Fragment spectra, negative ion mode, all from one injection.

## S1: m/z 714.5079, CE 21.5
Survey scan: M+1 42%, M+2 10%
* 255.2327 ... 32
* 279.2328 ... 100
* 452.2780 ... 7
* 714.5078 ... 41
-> phosphatidylethanolamine; PE 16:0_18:2; C39H74NO8P; [M-H]-. Double-bond positions are not determined. Retention time: 815 s.
Fragment ions: 714.5078 C39H73NO8P- (precursor); 452.2780 C21H43NO7P-; 279.2328 C18H31O2-; 255.2327 C16H31O2-

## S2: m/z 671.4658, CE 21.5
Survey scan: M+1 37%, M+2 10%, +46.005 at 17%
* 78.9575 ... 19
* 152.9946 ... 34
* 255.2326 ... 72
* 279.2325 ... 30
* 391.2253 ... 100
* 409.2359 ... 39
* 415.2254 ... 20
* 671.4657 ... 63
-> phosphatidic acid; PA 16:0_18:2; C37H69O8P; [M-H]-. Double-bond positions are not determined. Retention time: 819 s.
Fragment ions: 671.4657 C37H68O8P- (precursor); 415.2254 C21H36O6P-; 409.2359 C19H38O7P-; 391.2253 C19H36O6P-; 279.2325 C18H31O2-; 255.2326 C16H31O2-

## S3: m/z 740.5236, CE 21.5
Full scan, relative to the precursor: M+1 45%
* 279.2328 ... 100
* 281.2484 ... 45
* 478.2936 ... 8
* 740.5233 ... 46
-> Lipid: PE 18:1_18:2 (C41H76NO8P, [M-H]-). Chain lengths come from the fragments; sn-positions and double-bond positions are open. Retention time: 819 s.
Fragment ions: 740.5233 C41H75NO8P- (precursor); 478.2936 C23H45NO7P-; 281.2484 C18H33O2-; 279.2328 C18H31O2-

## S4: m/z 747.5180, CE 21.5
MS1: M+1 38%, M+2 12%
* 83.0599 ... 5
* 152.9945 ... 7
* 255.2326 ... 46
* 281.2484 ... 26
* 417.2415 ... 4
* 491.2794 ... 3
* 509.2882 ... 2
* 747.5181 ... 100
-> Level 3: PG 16:0_18:1 | C40H77O10P | [M-H]-. Double-bond positions are not determined. Retention time: 820 s.
Fragment ions: 747.5181 C40H76O10P- (precursor); 509.2882 C24H46O9P-; 417.2415 C21H38O6P-; 281.2484 C18H33O2-; 255.2326 C16H31O2-

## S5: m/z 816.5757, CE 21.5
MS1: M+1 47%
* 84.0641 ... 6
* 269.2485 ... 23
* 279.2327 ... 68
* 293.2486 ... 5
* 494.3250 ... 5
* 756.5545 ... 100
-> [M+HCOO]- of PC 17:0_18:2, C43H82NO8P (rule-based lipid annotation). Retention time: 820 s.
Fragment ions: 756.5545 C42H79NO8P- loss of C2H4O2; 494.3250 C24H49NO7P-; 293.2486 C19H33O2-; 279.2327 C18H31O2-; 269.2485 C17H33O2-

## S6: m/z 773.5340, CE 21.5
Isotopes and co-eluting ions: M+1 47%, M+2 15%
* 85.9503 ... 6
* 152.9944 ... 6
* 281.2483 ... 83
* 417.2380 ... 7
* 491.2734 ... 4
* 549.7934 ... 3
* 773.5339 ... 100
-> Lipid: PG 18:1_18:1 (C42H79O10P, [M-H]-). Retention time: 826 s.
Fragment ions: 773.5339 C42H78O10P- (precursor); 281.2483 C18H33O2-

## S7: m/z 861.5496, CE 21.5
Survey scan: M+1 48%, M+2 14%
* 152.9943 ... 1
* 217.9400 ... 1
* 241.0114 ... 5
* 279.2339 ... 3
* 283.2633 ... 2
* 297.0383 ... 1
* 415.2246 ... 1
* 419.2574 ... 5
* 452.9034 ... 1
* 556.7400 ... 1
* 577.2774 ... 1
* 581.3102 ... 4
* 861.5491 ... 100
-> Lipid: PI 18:0_18:2 (C45H83O13P, [M-H]-). Double-bond positions are not determined. Retention time: 828 s.
Fragment ions: 861.5491 C45H82O13P- (precursor); 581.3102 C27H50O11P-; 577.2774 C27H46O11P-; 419.2574 C21H40O6P-; 415.2246 C21H36O6P-; 297.0383 C9H14O9P-; 283.2633 C18H35O2-; 241.0114 C6H10O8P-

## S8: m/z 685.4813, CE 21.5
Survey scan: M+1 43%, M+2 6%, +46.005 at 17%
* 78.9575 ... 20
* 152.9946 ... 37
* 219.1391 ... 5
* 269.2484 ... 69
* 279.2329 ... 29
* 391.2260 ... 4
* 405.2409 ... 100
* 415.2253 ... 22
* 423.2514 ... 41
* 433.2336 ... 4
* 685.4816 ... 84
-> [M-H]- of PA 17:0_18:2, C38H71O8P (rule-based lipid annotation). Retention time: 842 s.
Fragment ions: 685.4816 C38H70O8P- (precursor); 423.2514 C20H40O7P-; 415.2253 C21H36O6P-; 405.2409 C20H38O6P-; 391.2260 C19H36O6P-; 279.2329 C18H31O2-; 269.2484 C17H33O2-; 219.1391 C14H19O2-

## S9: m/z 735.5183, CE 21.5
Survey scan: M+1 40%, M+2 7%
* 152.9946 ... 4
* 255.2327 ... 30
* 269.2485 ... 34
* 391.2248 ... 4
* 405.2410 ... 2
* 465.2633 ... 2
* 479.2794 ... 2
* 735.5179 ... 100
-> Fragments are those of a phosphatidylglycerol (or its isomer BMP). Mass fits PG 16:0_17:0, C39H77O10P, as [M-H]-. Retention time: 851 s.
Fragment ions: 735.5179 C39H76O10P- (precursor); 465.2633 C22H42O8P-; 405.2410 C20H38O6P-; 391.2248 C19H36O6P-; 269.2485 C17H33O2-; 255.2327 C16H31O2-

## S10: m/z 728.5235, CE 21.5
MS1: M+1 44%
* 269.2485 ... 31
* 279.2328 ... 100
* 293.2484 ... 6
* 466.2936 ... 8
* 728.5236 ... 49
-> [M-H]- of PE 17:0_18:2, C40H76NO8P (rule-based lipid annotation). Retention time: 853 s.
Fragment ions: 728.5236 C40H75NO8P- (precursor); 466.2936 C22H45NO7P-; 293.2484 C19H33O2-; 279.2328 C18H31O2-; 269.2485 C17H33O2-

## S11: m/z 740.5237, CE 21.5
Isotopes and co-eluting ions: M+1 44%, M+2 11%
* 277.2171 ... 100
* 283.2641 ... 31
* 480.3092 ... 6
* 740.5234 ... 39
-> [M-H]- of PE 18:0_18:3, C41H76NO8P (rule-based lipid annotation). Retention time: 860 s.
Fragment ions: 740.5234 C41H75NO8P- (precursor); 480.3092 C23H47NO7P-; 283.2641 C18H35O2-; 277.2171 C18H29O2-

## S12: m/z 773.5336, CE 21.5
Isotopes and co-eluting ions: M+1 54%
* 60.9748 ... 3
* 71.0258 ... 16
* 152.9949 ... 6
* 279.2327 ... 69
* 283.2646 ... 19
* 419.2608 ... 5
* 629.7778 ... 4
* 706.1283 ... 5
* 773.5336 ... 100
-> PG 18:0_18:2, C42H79O10P, [M-H]-; phosphatidylglycerol (or its isomer BMP) by its class-specific fragments. Double-bond positions are not determined. Retention time: 863 s.
Fragment ions: 773.5336 C42H78O10P- (precursor); 283.2646 C18H35O2-; 279.2327 C18H31O2-; 152.9949 C3H6O5P-

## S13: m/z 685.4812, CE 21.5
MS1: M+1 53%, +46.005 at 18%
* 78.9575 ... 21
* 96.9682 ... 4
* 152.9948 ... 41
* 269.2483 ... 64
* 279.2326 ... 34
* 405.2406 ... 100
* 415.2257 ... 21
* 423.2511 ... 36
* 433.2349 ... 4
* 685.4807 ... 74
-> Level 3: PA 17:0_18:2 | C38H71O8P | [M-H]-. Retention time: 864 s.
Fragment ions: 685.4807 C38H70O8P- (precursor); 433.2349 C21H38O7P-; 423.2511 C20H40O7P-; 415.2257 C21H36O6P-; 405.2406 C20H38O6P-; 279.2326 C18H31O2-; 269.2483 C17H33O2-; 152.9948 C3H6O5P-

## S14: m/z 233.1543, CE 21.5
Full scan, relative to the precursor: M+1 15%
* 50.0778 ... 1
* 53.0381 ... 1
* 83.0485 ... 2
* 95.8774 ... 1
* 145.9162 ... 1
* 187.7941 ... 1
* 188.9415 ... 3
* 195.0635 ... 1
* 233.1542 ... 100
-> No confident match or formula. Retention time: 867 s.

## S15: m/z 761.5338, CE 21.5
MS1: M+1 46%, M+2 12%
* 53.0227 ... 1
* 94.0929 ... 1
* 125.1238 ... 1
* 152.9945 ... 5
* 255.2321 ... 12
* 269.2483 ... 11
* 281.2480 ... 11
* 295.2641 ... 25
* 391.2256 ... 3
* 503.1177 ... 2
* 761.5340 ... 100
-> phosphatidylglycerol (or its isomer BMP); PG 35:1; C41H79O10P; [M-H]-. Only the total of carbons and double bonds is known. Retention time: 868 s.
Fragment ions: 761.5340 C41H78O10P- (precursor); 391.2256 C19H36O6P-; 295.2641 C19H35O2-; 281.2480 C18H33O2-; 269.2483 C17H33O2-; 255.2321 C16H31O2-

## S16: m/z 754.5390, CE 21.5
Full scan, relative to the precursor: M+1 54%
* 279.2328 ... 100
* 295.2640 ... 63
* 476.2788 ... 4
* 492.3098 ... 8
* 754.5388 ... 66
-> Level 3: PE 18:2_19:1 | C42H78NO8P | [M-H]-. Retention time: 869 s.
Fragment ions: 754.5388 C42H77NO8P- (precursor); 492.3098 C24H47NO7P-; 476.2788 C23H43NO7P-; 295.2640 C19H35O2-; 279.2328 C18H31O2-

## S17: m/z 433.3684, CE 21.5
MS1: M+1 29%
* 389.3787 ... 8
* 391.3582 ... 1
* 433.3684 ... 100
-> Likely formula C28H50O3 ([M-H]-, ion C28H49O3-). Class: Pyrans. Retention time: 881 s.
Fragment ions: 433.3684 C28H49O3- (precursor); 391.3582 C26H47O2- loss of C2H2O; 389.3787 C27H49O- loss of CO2
Chance of each structure for C28H50O3 [M-H]-: 4-hydroxy-6-tricosylpyran-2-one, CCCCCCCCCCCCCCCCCCCCCCCc1cc(O)cc(=O)o1: 0.49; other: 0.51

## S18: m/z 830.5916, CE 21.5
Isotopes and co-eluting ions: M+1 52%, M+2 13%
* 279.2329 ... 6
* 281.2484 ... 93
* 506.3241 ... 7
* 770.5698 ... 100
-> Fragments are those of a phosphatidylcholine. Mass fits PC 18:1_18:1, C44H84NO8P, as [M+HCOO]-. Retention time: 883 s.
Fragment ions: 770.5698 C43H81NO8P- loss of C2H4O2; 506.3241 C25H49NO7P-; 281.2484 C18H33O2-; 279.2329 C18H31O2-

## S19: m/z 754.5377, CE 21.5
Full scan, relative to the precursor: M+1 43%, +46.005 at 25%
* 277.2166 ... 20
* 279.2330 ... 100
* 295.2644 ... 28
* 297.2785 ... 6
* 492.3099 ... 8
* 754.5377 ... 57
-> Likely formula C42H78NO8P ([M-H]-, ion C42H77NO8P-). Class: Glycerophospholipids. Retention time: 897 s.
Fragment ions: 754.5377 C42H77NO8P- (precursor); 492.3099 C24H47NO7P-; 295.2644 C19H35O2-; 279.2330 C18H31O2-; 277.2166 C18H29O2-

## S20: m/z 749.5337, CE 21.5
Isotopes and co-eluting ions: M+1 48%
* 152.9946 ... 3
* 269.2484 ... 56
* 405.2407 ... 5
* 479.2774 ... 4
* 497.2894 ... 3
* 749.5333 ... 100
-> Level 3: PG 17:0_17:0 | C40H79O10P | [M-H]-. Retention time: 898 s.
Fragment ions: 749.5333 C40H78O10P- (precursor); 497.2894 C23H46O9P-; 479.2774 C23H44O8P-; 405.2407 C20H38O6P-; 269.2484 C17H33O2-

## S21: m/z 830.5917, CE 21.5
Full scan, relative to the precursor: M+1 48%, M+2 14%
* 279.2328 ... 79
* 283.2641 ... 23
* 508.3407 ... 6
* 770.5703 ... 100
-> PC 18:0_18:2, C44H84NO8P, [M+HCOO]-; phosphatidylcholine by its class-specific fragments. Chain lengths come from the fragments; sn-positions and double-bond positions are open. Retention time: 904 s.
Fragment ions: 770.5703 C43H81NO8P- loss of C2H4O2; 508.3407 C25H51NO7P-; 283.2641 C18H35O2-; 279.2328 C18H31O2-

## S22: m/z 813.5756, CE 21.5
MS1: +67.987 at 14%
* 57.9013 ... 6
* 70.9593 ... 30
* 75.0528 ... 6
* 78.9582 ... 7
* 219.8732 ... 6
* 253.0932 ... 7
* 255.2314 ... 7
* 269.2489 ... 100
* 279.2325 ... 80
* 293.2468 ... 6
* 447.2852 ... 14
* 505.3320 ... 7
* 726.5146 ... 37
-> Not annotated. Retention time: 906 s.

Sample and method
Sample origin: Solanum lycopersicum
Instrument: Thermo Q Exactive Plus Orbitrap
Preparation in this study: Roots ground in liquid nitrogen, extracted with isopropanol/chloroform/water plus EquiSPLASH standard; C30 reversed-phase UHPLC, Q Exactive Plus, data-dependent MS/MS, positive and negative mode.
Method: C30 reversed phase, negative mode
Strain: Moneymaker
Extract: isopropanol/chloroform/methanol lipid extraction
Material: roots
Treatment: control (no waterlogging)
Project: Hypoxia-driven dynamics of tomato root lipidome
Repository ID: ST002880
